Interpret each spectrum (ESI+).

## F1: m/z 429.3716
81.070 (90, C6H9+), 95.086 (75, C7H11+), 105.068 (48), 107.044 (48), 121.064 (44, C8H9O+), 145.102 (80, C11H13+), 147.114 (51), 157.101 (76, C12H13+), 161.086 (44), 175.110 (110, C12H15O+), 189.126 (65, C13H17O+), 201.124 (80), 215.179 (75, C16H23+), 217.161 (49), 231.209 (44, C17H27+), 237.149 (49), 248.174 (49), 271.205 (96, C19H27O+), 287.276 (44, C21H35+), 359.296 (42, C24H39O2+ (loss of C5H10)), 367.335 (56, C27H43+ (loss of C2H6O2)), 383.369 (48, C28H47+ (loss of CH2O2)), 385.263 (42), 393.347 (68, C29H45+ (loss of 2 H2O)), 411.362 (103, C29H47O+ (loss of H2O)), 412.368 (103), 427.274 (48), 429.374 (999, precursor)
Annotation: The ion is C29H49O2+. Retention 514 s.

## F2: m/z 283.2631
95.086 (473, C7H11+), 97.065 (342, C6H9O+), 97.103 (390, C7H13+), 111.081 (312, C7H11O+), 115.077 (575, C6H11O2+), 121.102 (203, C9H13+), 125.096 (289, C8H13O+), 129.095 (244), 135.118 (383, C10H15+), 139.111 (327, C9H15O+), 149.134 (244, C11H17+), 151.151 (180), 153.128 (263, C10H17O+), 163.150 (417), 167.141 (180), 171.139 (312, C10H19O2+), 177.165 (165), 181.160 (394, C12H21O+), 191.178 (222), 195.171 (195), 199.206 (165, C13H27O+ (loss of C5H8O)), 213.192 (195), 227.204 (376), 247.242 (999, C18H31+ (loss of 2 H2O)), 248.241 (263), 265.256 (905), 266.258 (390), 283.264 (229, precursor)
Annotation: The ion is C18H35O2+. Retention 466 s.

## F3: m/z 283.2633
83.086 (114, C6H11+), 85.101 (149, C6H13+), 95.085 (189, C7H11+), 97.099 (220, C7H13+), 99.118 (115, C7H15+), 113.135 (118), 125.096 (114, C8H13O+), 129.092 (135, C7H13O2+), 135.118 (156, C10H15+), 139.113 (259, C9H15O+), 143.107 (137, C8H15O2+), 149.135 (111), 153.128 (251, C10H17O+), 157.125 (230), 163.150 (150), 167.143 (217, C11H19O+), 171.138 (201, C10H19O2+), 177.164 (133), 181.158 (148, C12H21O+), 185.154 (124, C11H21O2+ (loss of C7H14)), 195.175 (175, C13H23O+ (loss of C5H12O)), 199.171 (164, C12H23O2+ (loss of C6H12)), 213.187 (133, C13H25O2+ (loss of C5H10)), 247.243 (580, C18H31+ (loss of 2 H2O)), 248.244 (233), 265.254 (999, C18H33O+ (loss of H2O)), 266.259 (313), 283.264 (363, precursor)
Annotation: The ion is C18H35O2+. Retention 465 s.

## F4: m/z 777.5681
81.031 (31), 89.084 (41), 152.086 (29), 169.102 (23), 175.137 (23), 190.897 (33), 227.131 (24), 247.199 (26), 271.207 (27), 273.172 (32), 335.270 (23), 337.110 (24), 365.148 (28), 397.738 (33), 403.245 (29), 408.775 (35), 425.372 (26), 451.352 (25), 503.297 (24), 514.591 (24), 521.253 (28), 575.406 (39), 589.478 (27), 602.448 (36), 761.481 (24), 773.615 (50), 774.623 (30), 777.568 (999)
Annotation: Not annotated. Retention 506 s.

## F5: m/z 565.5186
95.086 (130, C7H11+), 97.065 (93, C6H9O+), 97.105 (116), 107.078 (76), 121.101 (159, C9H13+), 125.098 (81, C8H13O+), 139.113 (147, C9H15O+), 141.164 (76, C10H21+), 157.120 (83), 165.092 (76, C10H13O2+), 167.146 (100), 177.109 (81), 195.144 (76), 213.182 (178), 213.203 (76), 227.199 (128, C14H27O2+), 247.240 (142, C18H31+), 251.126 (78), 263.216 (100), 265.254 (999, C18H33O+), 266.258 (306), 283.264 (655, C18H35O2+), 284.267 (297), 285.272 (81), 529.497 (190, C36H65O2+ (loss of 2 H2O)), 530.507 (97), 547.511 (100, C36H67O3+ (loss of H2O)), 548.516 (130)
Annotation: The ion is C36H69O4+. Retention 465 s.

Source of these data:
Organism or sample type: Homo sapiens
Acquired on: maXis
Method: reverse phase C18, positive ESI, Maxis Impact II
Material: skin swab, armpit
Clinical group: healthy
Time: Week 9
Data set: Lululemon clothes study
